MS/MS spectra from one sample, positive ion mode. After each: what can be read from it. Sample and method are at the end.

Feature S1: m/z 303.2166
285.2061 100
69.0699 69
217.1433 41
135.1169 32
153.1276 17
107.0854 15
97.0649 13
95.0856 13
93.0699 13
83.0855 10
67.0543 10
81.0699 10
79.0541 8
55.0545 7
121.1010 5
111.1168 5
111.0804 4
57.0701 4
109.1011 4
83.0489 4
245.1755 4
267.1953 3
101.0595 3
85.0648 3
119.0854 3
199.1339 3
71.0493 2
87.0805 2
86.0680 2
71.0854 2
Likely formula C16H30O5 ([M+H]+, ion C16H31O5+). Retention time: 6.3 min.
Peak assignments: 285.2061: C16H29O4+ loss of H2O; 217.1433: C11H21O4+ loss of C5H10O; 153.1276: C10H17O+; 135.1169: C10H15+; 121.1010: C9H13+; 111.1168: C8H15+; 111.0804: C7H11O+; 107.0854: C8H11+; 97.0649: C6H9O+; 95.0856: C7H11+; 93.0699: C7H9+; 83.0855: C6H11+; 81.0699: C6H9+; 79.0541: C6H7+; 69.0699: C5H9+; 67.0543: C5H7+; 55.0545: C4H7+
Ranked candidates for C16H30O5 [M+H]+: CC(C)(CO)COC(=O)CCCCCCCCCC(=O)O (in silico), p=0.18; none of these, p=0.82

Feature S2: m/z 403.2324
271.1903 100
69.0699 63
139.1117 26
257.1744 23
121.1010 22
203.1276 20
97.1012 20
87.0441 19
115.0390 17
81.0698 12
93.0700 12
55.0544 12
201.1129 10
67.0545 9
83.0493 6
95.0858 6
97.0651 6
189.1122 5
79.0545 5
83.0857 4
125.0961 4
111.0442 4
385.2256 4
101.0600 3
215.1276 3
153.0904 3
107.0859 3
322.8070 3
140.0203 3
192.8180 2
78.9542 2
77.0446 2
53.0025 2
Likely formula C20H34O8 ([M+H]+, ion C20H35O8+). Retention time: 6.2 min.
Peak assignments: 271.1903: C15H27O4+; 257.1744: C14H25O4+; 203.1276: C10H19O4+; 201.1129: C10H17O4+; 189.1122: C9H17O4+; 139.1117: C9H15O+; 125.0961: C8H13O+; 121.1010: C9H13+; 115.0390: C5H7O3+; 97.1012: C7H13+; 97.0651: C6H9O+; 95.0858: C7H11+; 93.0700: C7H9+; 87.0441: C4H7O2+; 83.0857: C6H11+; 83.0493: C5H7O+; 81.0698: C6H9+; 79.0545: C6H7+; 69.0699: C5H9+; 67.0545: C5H7+; 55.0544: C4H7+
Ranked candidates for C20H34O8 [M+H]+: CC(C)(COC(=O)CCCCCCCCC(=O)O)COC(=O)CCCC(=O)O (in silico), p=0.18; none of these, p=0.82

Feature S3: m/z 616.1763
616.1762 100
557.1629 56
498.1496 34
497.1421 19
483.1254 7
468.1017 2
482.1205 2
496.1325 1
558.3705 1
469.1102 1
Not annotated. Retention time: 6.2 min.

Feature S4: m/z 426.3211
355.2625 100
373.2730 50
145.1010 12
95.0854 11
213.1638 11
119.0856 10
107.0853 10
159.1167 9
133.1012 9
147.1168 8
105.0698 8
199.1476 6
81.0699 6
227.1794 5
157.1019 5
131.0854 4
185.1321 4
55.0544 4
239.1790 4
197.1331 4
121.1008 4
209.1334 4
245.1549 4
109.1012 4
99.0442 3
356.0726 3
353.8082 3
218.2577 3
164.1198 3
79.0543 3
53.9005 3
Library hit: cholic acid; C24H40O5; [M+NH4]+; CC(CCC(=O)O)C1CCC2C3C(O)CC4CC(O)CCC4(C)C3CC(O)C12C. Compound class: Steroids and steroid derivatives. Retention time: 6.2 min.
Peak assignments: 373.2730: C24H37O3+ loss of 2 H2O + NH3; 355.2625: C24H35O2+ loss of H9NO3; 227.1794: C17H23+; 213.1638: C16H21+; 209.1334: C16H17+; 199.1476: C15H19+; 185.1321: C14H17+; 159.1167: C12H15+; 157.1019: C12H13+; 147.1168: C11H15+; 145.1010: C11H13+; 133.1012: C10H13+; 131.0854: C10H11+; 121.1008: C9H13+; 119.0856: C9H11+; 109.1012: C8H13+; 107.0853: C8H11+; 105.0698: C8H9+; 95.0854: C7H11+; 81.0699: C6H9+; 79.0543: C6H7+; 55.0544: C4H7+

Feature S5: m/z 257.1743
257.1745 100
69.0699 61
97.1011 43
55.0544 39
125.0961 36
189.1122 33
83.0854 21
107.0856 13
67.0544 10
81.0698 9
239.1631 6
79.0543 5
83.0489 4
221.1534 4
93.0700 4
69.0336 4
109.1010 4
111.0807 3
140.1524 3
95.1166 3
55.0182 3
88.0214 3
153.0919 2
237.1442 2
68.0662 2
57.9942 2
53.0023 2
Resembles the [M+H]+ spectrum of Azelaic acid (O=C(O)CCCCCCCC(=O)O, m/z 189.1121); the precursor differs by +C5H8. So [M+H]+ of C14H24O4. The formula is firmer than the structure. Possibly an in-source product of S2. Retention time: 6.1 min.
Peak assignments: 257.1745: C14H25O4+ precursor; 221.1534: C14H21O2+ loss of 2 H2O; 189.1122: C9H17O4+ loss of C5H8; 153.0919: C9H13O2+; 125.0961: C8H13O+; 111.0807: C7H11O+; 107.0856: C8H11+; 97.1011: C7H13+; 93.0700: C7H9+; 83.0854: C6H11+; 83.0489: C5H7O+; 81.0698: C6H9+; 79.0543: C6H7+; 69.0699: C5H9+; 69.0336: C4H5O+; 67.0544: C5H7+; 55.0544: C4H7+; 55.0182: C3H3O+

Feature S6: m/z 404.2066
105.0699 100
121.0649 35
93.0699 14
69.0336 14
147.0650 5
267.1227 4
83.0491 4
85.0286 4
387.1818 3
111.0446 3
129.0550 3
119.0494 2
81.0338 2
Likely formula C22H26O6 ([M+NH4]+, ion C22H30NO6+). Retention time: 6.3 min.
Peak assignments: 267.1227: C14H19O5+; 147.0650: C6H11O4+; 121.0649: C8H9O+; 105.0699: C8H9+; 93.0699: C7H9+; 83.0491: C5H7O+; 69.0336: C4H5O+
Ranked candidates for C22H26O6 [M+NH4]+: Cc1ccc(C2OC3COC(c4ccc(C)cc4)OC3C(C(O)CO)O2)cc1, p=0.47; Cc1ccc(C2OCC(C(O)C(O)C3COC(c4ccc(C)cc4)O3)O2)cc1, p=0.09; Cc1ccccc1C1OC2COC(c3ccccc3C)OC2C(C(O)CO)O1, p=0.04; Cc1ccc(C2OCC(C3OC(c4ccc(C)cc4)OC3C(O)CO)O2)cc1, p=0.03; none of these, p=0.37

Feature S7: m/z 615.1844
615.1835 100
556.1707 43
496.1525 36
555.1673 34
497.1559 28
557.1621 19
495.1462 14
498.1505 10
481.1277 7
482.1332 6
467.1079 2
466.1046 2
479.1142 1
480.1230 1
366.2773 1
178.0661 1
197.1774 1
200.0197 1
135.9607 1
Unassigned. Retention time: 6.1 min.

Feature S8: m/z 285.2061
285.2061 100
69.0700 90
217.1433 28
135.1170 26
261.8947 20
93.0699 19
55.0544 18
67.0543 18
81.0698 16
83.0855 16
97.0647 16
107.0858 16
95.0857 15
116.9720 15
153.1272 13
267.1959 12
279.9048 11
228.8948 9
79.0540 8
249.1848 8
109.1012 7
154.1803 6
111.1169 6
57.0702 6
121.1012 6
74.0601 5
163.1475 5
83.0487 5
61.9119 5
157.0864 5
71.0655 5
The ion is C16H29O4+. Retention time: 6.3 min.
Peak assignments: 285.2061: C16H29O4+ precursor; 267.1959: C16H27O3+ loss of H2O; 249.1848: C16H25O2+ loss of 2 H2O; 217.1433: C11H21O4+ loss of C5H8; 163.1475: C12H19+; 157.0864: C8H13O3+; 153.1272: C10H17O+; 135.1170: C10H15+; 121.1012: C9H13+; 111.1169: C8H15+; 109.1012: C8H13+; 107.0858: C8H11+; 97.0647: C6H9O+; 95.0857: C7H11+; 93.0699: C7H9+; 83.0855: C6H11+; 83.0487: C5H7O+; 81.0698: C6H9+; 79.0540: C6H7+; 69.0700: C5H9+; 67.0543: C5H7+; 57.0702: C4H9+; 55.0544: C4H7+

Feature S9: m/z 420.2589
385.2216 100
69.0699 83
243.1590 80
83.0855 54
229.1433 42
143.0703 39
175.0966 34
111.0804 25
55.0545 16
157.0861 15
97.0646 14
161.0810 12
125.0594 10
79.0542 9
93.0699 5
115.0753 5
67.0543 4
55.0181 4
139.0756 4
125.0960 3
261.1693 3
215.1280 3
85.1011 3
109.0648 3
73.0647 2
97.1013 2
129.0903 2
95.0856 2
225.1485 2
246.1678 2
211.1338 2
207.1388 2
Likely formula C20H34O8 ([M+NH4]+, ion C20H38NO8+). Retention time: 6.0 min.
Peak assignments: 385.2216: C20H33O7+ loss of H2O + NH3; 243.1590: C13H23O4+; 229.1433: C12H21O4+; 175.0966: C8H15O4+; 161.0810: C7H13O4+; 157.0861: C8H13O3+; 143.0703: C7H11O3+; 125.0594: C7H9O2+; 115.0753: C6H11O2+; 111.0804: C7H11O+; 97.0646: C6H9O+; 93.0699: C7H9+; 83.0855: C6H11+; 79.0542: C6H7+; 69.0699: C5H9+; 55.0545: C4H7+

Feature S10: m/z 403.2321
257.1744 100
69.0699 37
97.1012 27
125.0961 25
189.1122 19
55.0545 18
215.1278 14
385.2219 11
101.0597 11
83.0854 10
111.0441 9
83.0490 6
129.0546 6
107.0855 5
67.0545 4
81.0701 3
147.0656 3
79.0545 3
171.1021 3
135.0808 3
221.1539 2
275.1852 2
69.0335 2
Likely formula C20H34O8 ([M+H]+, ion C20H35O8+). Retention time: 6.1 min.
Peak assignments: 385.2219: C20H33O7+ loss of H2O; 257.1744: C14H25O4+; 215.1278: C11H19O4+; 189.1122: C9H17O4+; 129.0546: C6H9O3+; 125.0961: C8H13O+; 111.0441: C6H7O2+; 107.0855: C8H11+; 101.0597: C5H9O2+; 97.1012: C7H13+; 83.0854: C6H11+; 83.0490: C5H7O+; 69.0699: C5H9+; 67.0545: C5H7+; 55.0545: C4H7+
Ranked candidates for C20H34O8 [M+H]+: CC(C)(COC(=O)CCCCCCCC(=O)O)COC(=O)CCCCC(=O)O (in silico), p=0.18; none of these, p=0.82

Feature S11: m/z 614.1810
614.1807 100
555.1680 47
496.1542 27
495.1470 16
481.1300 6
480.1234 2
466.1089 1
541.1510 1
No annotation. Retention time: 6.1 min.

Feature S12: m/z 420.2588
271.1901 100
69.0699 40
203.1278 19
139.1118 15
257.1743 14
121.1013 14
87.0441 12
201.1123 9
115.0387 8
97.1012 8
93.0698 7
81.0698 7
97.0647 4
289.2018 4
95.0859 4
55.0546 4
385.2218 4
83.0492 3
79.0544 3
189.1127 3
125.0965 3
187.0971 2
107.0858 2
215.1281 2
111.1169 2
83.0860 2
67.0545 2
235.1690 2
Likely formula C20H34O8 ([M+NH4]+, ion C20H38NO8+). Retention time: 6.2 min.
Peak assignments: 271.1901: C15H27O4+; 257.1743: C14H25O4+; 203.1278: C10H19O4+; 201.1123: C10H17O4+; 139.1118: C9H15O+; 121.1013: C9H13+; 115.0387: C5H7O3+; 97.1012: C7H13+; 97.0647: C6H9O+; 93.0698: C7H9+; 87.0441: C4H7O2+; 81.0698: C6H9+; 69.0699: C5H9+
Ranked candidates for C20H34O8 [M+NH4]+: CC(C)(COC(=O)CCCCCCCCC(=O)O)COC(=O)CCCC(=O)O (in silico), p=0.20; none of these, p=0.80

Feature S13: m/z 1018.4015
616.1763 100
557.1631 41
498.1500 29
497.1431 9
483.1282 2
No annotation. Retention time: 6.1 min.

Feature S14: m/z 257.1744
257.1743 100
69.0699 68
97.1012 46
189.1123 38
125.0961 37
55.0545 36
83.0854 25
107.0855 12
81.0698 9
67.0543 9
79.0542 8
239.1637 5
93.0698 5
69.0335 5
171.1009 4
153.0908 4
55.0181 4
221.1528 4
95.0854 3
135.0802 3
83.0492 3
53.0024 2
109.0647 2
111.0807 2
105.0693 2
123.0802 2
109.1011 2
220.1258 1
The ion is C14H25O4+. Retention time: 6.1 min.
Peak assignments: 257.1743: C14H25O4+ precursor; 239.1637: C14H23O3+ loss of H2O; 221.1528: C14H21O2+ loss of 2 H2O; 189.1123: C9H17O4+ loss of C5H8; 171.1009: C9H15O3+ loss of C5H10O; 153.0908: C9H13O2+; 135.0802: C9H11O+; 125.0961: C8H13O+; 107.0855: C8H11+; 97.1012: C7H13+; 95.0854: C7H11+; 93.0698: C7H9+; 83.0854: C6H11+; 81.0698: C6H9+; 79.0542: C6H7+; 69.0699: C5H9+; 69.0335: C4H5O+; 67.0543: C5H7+; 55.0545: C4H7+; 55.0181: C3H3O+

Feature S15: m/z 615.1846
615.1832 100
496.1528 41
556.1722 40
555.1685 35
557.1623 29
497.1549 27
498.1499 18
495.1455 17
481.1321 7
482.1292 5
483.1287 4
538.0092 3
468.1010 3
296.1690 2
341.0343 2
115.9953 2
No confident match or formula. Retention time: 6.2 min.

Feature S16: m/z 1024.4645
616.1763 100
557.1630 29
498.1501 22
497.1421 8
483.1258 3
Unknown. Retention time: 6.1 min.

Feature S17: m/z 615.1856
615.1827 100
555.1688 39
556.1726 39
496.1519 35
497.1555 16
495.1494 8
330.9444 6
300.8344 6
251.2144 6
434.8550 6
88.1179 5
No annotation. Retention time: 6.3 min.

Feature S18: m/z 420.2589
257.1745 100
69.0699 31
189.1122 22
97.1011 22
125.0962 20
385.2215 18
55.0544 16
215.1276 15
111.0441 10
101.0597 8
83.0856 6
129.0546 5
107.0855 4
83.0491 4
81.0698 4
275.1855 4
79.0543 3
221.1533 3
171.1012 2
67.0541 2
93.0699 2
Likely formula C20H34O8 ([M+NH4]+, ion C20H38NO8+). Retention time: 6.2 min.
Peak assignments: 385.2215: C20H33O7+ loss of H2O + NH3; 257.1745: C14H25O4+; 215.1276: C11H19O4+; 189.1122: C9H17O4+; 129.0546: C6H9O3+; 125.0962: C8H13O+; 111.0441: C6H7O2+; 107.0855: C8H11+; 101.0597: C5H9O2+; 97.1011: C7H13+; 83.0856: C6H11+; 83.0491: C5H7O+; 69.0699: C5H9+; 55.0544: C4H7+
Ranked candidates for C20H34O8 [M+NH4]+: CC(C)(COC(=O)CCCCCCCC(=O)O)COC(=O)CCCCC(=O)O (in silico), p=0.21; none of these, p=0.79

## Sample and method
Species: Mus musculus
Instrument: Q Exactive
Preparation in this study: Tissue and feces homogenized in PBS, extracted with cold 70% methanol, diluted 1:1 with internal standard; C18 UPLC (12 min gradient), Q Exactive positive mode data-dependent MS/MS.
Extract: 70% methanol
Material: blood serum
Study: BAAT knockout mouse metabolome
Repository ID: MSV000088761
